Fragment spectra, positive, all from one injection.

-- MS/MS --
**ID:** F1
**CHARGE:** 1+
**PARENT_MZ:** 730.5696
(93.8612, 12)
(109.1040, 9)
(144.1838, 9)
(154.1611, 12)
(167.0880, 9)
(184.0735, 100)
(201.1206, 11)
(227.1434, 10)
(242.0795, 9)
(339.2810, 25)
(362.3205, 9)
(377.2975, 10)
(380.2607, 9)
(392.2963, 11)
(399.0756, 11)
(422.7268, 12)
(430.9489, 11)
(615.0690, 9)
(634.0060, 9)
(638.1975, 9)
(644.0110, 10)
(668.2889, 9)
Formula only (level 4): ion C41H81NO7P+; adduct uncertain. Observed at 6.5 min.
Annotated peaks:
- m/z 392.2963 C27H38NO+
- m/z 380.2607 C25H34NO2+
- m/z 227.1434 C16H19O+

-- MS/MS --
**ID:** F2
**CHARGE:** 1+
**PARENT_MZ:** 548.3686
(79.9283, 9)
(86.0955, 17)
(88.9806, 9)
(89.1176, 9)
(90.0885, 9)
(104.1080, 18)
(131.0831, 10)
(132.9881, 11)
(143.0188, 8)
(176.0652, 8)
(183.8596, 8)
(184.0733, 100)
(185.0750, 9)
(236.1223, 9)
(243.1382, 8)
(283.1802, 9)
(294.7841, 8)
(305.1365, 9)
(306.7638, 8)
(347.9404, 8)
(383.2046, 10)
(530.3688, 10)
lysophosphatidylcholine; LPC 20:2; C28H54NO7P; [M+H]+. Observed at 7.1 min.
Annotated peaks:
- m/z 243.1382 C16H19O2+
- m/z 104.1080 C5H14NO+
- m/z 86.0955 C5H12N+

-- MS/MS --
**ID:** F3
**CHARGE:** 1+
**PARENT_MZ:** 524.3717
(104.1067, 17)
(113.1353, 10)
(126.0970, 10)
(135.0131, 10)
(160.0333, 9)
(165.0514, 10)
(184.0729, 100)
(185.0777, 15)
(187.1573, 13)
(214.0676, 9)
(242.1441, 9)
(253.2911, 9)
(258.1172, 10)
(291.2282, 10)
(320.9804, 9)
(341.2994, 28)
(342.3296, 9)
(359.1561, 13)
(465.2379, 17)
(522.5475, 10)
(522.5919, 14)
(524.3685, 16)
Lipid: LPC 18:0 (C26H54NO7P, [M+H]+). The spectrum gives chain length, not branching or attachment site. Observed at 7.5 min.
Annotated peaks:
- m/z 524.3685 C26H55NO7P+ precursor
- m/z 104.1067 C5H14NO+

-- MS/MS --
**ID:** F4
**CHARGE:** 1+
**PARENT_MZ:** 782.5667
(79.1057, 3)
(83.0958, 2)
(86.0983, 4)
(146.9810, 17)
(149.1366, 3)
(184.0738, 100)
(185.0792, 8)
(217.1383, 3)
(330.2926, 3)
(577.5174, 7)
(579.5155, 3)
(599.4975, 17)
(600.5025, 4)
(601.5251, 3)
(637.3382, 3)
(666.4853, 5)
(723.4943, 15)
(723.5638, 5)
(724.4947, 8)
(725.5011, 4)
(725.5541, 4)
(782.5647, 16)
Composition C42H82NNaO8P+; not identified further. Class: Glycerophospholipids. (p = 0.97). Observed at 9.1 min.
Annotated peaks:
- m/z 782.5647 C42H82NNaO8P+ precursor
- m/z 723.5638 C41H81NaO6P+ loss of CHNO2
- m/z 723.4943 C39H73NaO8P+ loss of C3H9N
- m/z 666.4853 C36H70NNaO6P+
- m/z 146.9810 C2H5NaO4P+

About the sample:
Organism: Homo sapiens
Acquired on: maXis
Study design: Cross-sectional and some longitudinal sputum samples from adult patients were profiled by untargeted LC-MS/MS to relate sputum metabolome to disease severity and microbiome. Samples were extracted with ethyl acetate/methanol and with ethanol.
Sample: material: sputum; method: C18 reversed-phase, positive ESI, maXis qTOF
Project: Cross Sectional CF Sputum Samples
Tags: cystic fibrosis, sputum
